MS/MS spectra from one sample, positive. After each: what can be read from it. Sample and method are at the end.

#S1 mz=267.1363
56.050 → 1600 [C3H6N+], 57.034 → 405 [C3H5O+], 58.066 → 302 [C3H8N+], 72.081 → 677 [C4H10N+], 74.061 → 10000 [C3H8NO+], 84.045 → 303 [C4H6NO+], 120.082 → 4099 [C8H10N+ phenylalanine immonium], 136.077 → 623 [C8H10NO+]
166.088 → 4028, 221.130 → 813 [C12H17N2O2+ (CH2O2 lost)], 249.125 → 558 [C13H17N2O3+ (H2O lost)], 249.151 → 317, 250.144 → 420, 267.136 → 2235 [C13H19N2O4+ precursor]
Interpretation: C13H18N2O4, seen as [M+H]+. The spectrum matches H-Thr-Phe-OH, CC(O)C(N)C(=O)NC(Cc1ccccc1)C(=O)O (MSI level 2). Retention 190 s.

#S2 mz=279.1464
57.070 → 479 [C4H9+], 61.029 → 393, 69.034 → 743 [C4H5O+], 79.055 → 314, 81.034 → 373, 81.071 → 6656 [C6H9+], 85.029 → 5763 [C4H5O2+], 97.029 → 1172 [C5H5O2+]
99.081 → 6612 [C6H11O+], 109.029 → 498 [C6H5O2+], 121.029 → 653 [C7H5O2+], 127.040 → 1066 [C6H7O3+], 145.051 → 1563 [C6H9O4+], 149.025 → 10000 [C8H5O3+], 163.062 → 416, 173.053 → 663
201.048 → 3169, 205.088 → 390, 219.058 → 5146
Interpretation: C12H23O7+; most likely C12H22O7 as [M+H]+. No structure assigned. Class: Organooxygen compounds. Retention 194 s.
Candidates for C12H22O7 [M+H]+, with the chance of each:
OCC1OC(OC2CCC(O)CC2)C(O)C(O)C1O 14%
OCC1OC(OC2CCCCC2O)C(O)C(O)C1O (in silico) 9%
other 77%

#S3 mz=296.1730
57.034 → 505 [C3H5O+], 61.029 → 755 [C2H5O2+], 69.034 → 1049 [C4H5O+], 73.029 → 406 [C3H5O2+], 79.055 → 341, 81.034 → 303, 81.071 → 8726 [C6H9+], 85.029 → 8652 [C4H5O2+]
86.097 → 1130, 87.045 → 323, 87.100 → 360, 91.040 → 442 [C3H7O3+], 97.029 → 1554 [C5H5O2+], 99.045 → 495 [C5H7O2+], 99.081 → 10000 [C6H11O+], 109.029 → 674 [C6H5O2+]
127.040 → 1985 [C6H7O3+], 145.051 → 3757 [C6H9O4+], 163.062 → 1335, 164.094 → 7422, 243.125 → 303, 279.146 → 1510 [C12H23O7+ (NH3 lost)]
Interpretation: C12H26NO7+; most likely C12H22O7 as [M+NH4]+. No structure assigned. Class: Organooxygen compounds. Retention 195 s.
Candidates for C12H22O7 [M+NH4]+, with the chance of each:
OCC1OC(OC2CCCCC2O)C(O)C(O)C1O (in silico) 14%
OCC1OC(OC2CCC(O)CC2)C(O)C(O)C1O 10%
other 76%

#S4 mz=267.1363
56.051 → 1541 [C3H6N+], 58.066 → 439 [C3H8N+], 74.061 → 10000 [C3H8NO+], 84.046 → 315 [C4H6NO+], 120.082 → 5337, 166.089 → 3679, 221.132 → 652, 249.127 → 360
267.137 → 1892
Interpretation: Neutral formula C13H18N2O4 ([M+H]+); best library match H-Thr-Phe-OH, SMILES C(Cc1ccccc1)(NC(=O)C(N)C(C)O)C(=O)O. Retention 198 s.

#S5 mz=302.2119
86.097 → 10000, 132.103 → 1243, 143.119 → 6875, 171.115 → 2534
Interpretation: No confident match or formula. Retention 252 s.

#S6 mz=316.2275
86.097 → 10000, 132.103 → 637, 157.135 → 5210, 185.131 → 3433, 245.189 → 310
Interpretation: Unassigned. Retention 253 s.

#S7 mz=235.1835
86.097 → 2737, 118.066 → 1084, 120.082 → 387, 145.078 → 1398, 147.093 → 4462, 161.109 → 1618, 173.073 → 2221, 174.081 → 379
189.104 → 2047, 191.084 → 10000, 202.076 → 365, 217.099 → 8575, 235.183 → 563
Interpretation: Not annotated. Retention 260 s.

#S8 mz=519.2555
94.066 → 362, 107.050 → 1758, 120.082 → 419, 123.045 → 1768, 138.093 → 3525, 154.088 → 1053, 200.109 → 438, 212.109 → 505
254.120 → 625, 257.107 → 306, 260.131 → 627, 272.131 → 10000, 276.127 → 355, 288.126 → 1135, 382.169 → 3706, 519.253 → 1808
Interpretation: Not annotated. Retention 267 s.

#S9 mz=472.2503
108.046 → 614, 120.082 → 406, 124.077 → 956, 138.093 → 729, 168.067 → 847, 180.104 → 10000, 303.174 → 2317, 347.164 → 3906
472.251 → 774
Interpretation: Unknown. Retention 303 s.

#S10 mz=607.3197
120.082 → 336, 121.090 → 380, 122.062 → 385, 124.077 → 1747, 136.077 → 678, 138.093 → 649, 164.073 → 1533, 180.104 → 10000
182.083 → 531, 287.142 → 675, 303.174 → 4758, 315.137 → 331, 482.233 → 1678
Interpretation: Unknown. Retention 323 s.

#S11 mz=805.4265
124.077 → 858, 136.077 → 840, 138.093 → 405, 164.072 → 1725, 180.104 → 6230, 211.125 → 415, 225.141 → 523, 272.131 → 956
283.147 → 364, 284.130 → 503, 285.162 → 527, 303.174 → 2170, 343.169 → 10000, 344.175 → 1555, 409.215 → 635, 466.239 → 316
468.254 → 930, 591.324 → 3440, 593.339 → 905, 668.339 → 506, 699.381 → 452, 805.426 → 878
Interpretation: Not annotated. Retention 325 s.

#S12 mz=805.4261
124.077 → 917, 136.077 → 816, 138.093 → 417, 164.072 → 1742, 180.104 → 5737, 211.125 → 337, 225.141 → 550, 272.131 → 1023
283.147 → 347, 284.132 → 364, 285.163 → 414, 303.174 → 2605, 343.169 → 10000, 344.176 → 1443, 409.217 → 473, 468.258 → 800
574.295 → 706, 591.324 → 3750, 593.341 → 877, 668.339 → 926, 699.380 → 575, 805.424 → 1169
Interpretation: Not annotated. Retention 329 s.

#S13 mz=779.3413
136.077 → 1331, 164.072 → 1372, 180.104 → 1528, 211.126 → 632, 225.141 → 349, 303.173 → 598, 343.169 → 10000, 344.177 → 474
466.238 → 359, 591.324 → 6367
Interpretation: No annotation. Retention 335 s.

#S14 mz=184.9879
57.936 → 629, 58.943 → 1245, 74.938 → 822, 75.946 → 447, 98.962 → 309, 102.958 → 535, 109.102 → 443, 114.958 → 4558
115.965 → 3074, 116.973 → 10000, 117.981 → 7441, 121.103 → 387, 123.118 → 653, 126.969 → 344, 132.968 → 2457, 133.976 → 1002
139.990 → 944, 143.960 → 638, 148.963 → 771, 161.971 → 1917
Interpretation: Not annotated. Retention 368 s.

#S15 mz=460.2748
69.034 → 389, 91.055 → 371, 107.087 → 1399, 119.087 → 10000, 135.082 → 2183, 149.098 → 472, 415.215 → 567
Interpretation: Unassigned. Retention 409 s.

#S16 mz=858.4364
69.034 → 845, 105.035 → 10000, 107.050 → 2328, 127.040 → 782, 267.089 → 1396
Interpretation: Not annotated. Retention 427 s.

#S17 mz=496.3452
60.082 → 656 [C3H10N+], 86.097 → 3027 [C5H12N+], 125.001 → 2036, 184.075 → 10000 [C12H10NO+], 496.345 → 441 [C24H51NO7P+ precursor]
Interpretation: Ion formula C24H51NO7P+; adduct and structure open. Class: Glycerophospholipids. Retention 454 s.

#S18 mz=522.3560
60.081 → 1554 [C3H10N+], 71.073 → 568, 86.096 → 4963 [C5H12N+], 104.107 → 10000 [C5H14NO+], 125.000 → 2590 [C2H6O4P+], 184.073 → 9688 [C5H15NO4P+], 504.345 → 917 [C26H51NO6P+ (H2O lost)], 522.355 → 4749 [C26H53NO7P+ precursor]
Interpretation: [M+H]+ of LPC 18:1, C26H52NO7P (rule-based lipid annotation). Retention 473 s.

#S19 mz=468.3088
57.034 → 393, 57.070 → 1914 [C4H9+], 62.060 → 2360 [C2H8NO+], 67.054 → 587 [C5H7+], 68.074 → 401, 69.070 → 876 [C5H9+], 71.086 → 1326 [C5H11+], 80.108 → 327
81.070 → 708 [C6H9+], 83.085 → 562 [C6H11+], 85.101 → 415 [C6H13+], 93.070 → 397, 95.086 → 1144 [C7H11+], 97.101 → 394, 98.984 → 439 [H4O4P+], 109.101 → 441 [C8H13+]
123.117 → 420 [C9H15+], 127.170 → 431, 155.010 → 381, 287.305 → 363, 296.295 → 1082 [C19H38NO+], 327.289 → 10000 [C20H39O3+], 402.244 → 422, 407.254 → 504 [C20H40O6P+ (C2H7NO lost)]
Interpretation: lysophosphatidylethanolamine; LPE 17:0; C22H46NO7P; [M+H]+. Retention 475 s.

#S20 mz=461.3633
55.055 → 1118 [C4H7+], 57.070 → 614 [C4H9+], 67.054 → 777 [C5H7+], 69.070 → 1455 [C5H9+], 81.070 → 2056 [C6H9+], 83.085 → 945 [C6H11+], 93.070 → 726 [C7H9+], 95.085 → 2269 [C7H11+]
107.085 → 490 [C8H11+], 109.101 → 1049 [C8H13+], 119.086 → 784 [C9H11+], 121.101 → 435 [C9H13+], 123.117 → 407 [C9H15+], 135.081 → 611 [C9H11O+], 137.096 → 555 [C9H13O+], 149.097 → 549 [C10H13O+]
151.076 → 902 [C9H11O2+], 165.091 → 10000 [C10H13O2+], 167.071 → 472 [C9H11O3+], 175.075 → 480 [C11H11O2+], 177.091 → 961 [C11H13O2+], 189.092 → 486 [C12H13O2+], 191.107 → 931 [C12H15O2+], 203.107 → 620 [C13H15O2+]
205.122 → 1322 [C13H17O2+], 277.080 → 454, 425.339 → 1427 [C29H45O2+ (2 H2O lost)], 443.351 → 1610 [C29H47O3+ (H2O lost)]
Interpretation: Ion formula C29H49O4+; adduct and structure open. Class: Prenol lipids. Retention 478 s.

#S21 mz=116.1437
60.045 → 186, 70.065 → 301, 72.081 → 275 [C4H10N+ (C3H8 lost)], 74.096 → 4670 [C4H12N+ (C3H6 lost)], 98.097 → 1038, 116.143 → 10000 [C7H18N+ precursor]
Interpretation: C7H18N+; most likely C7H17N as [M+H]+. No structure assigned. Class: Organonitrogen compounds. Retention 479 s.
Candidates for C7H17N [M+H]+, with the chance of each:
N,N-diethylpropan-2-amine, CCN(CC)C(C)C 10%
CCCN(CC)CC 6%
other 84%

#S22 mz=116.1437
70.065 → 330, 72.081 → 280 [C4H10N+ (C3H8 lost)], 74.097 → 4082 [C4H12N+ (C3H6 lost)], 98.097 → 1237, 100.112 → 170 [C6H14N+ (CH4 lost)], 116.144 → 10000 [C7H18N+ precursor]
Interpretation: C7H18N+; most likely C7H17N as [M+H]+. No structure assigned. Class: Organonitrogen compounds. Retention 487 s.
Candidates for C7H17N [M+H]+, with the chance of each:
N,N-diethylpropan-2-amine, CCN(CC)C(C)C 10%
CCCN(CC)CC 6%
other 84%

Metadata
Species: Mus musculus
Acquired on: Q Exactive
Title: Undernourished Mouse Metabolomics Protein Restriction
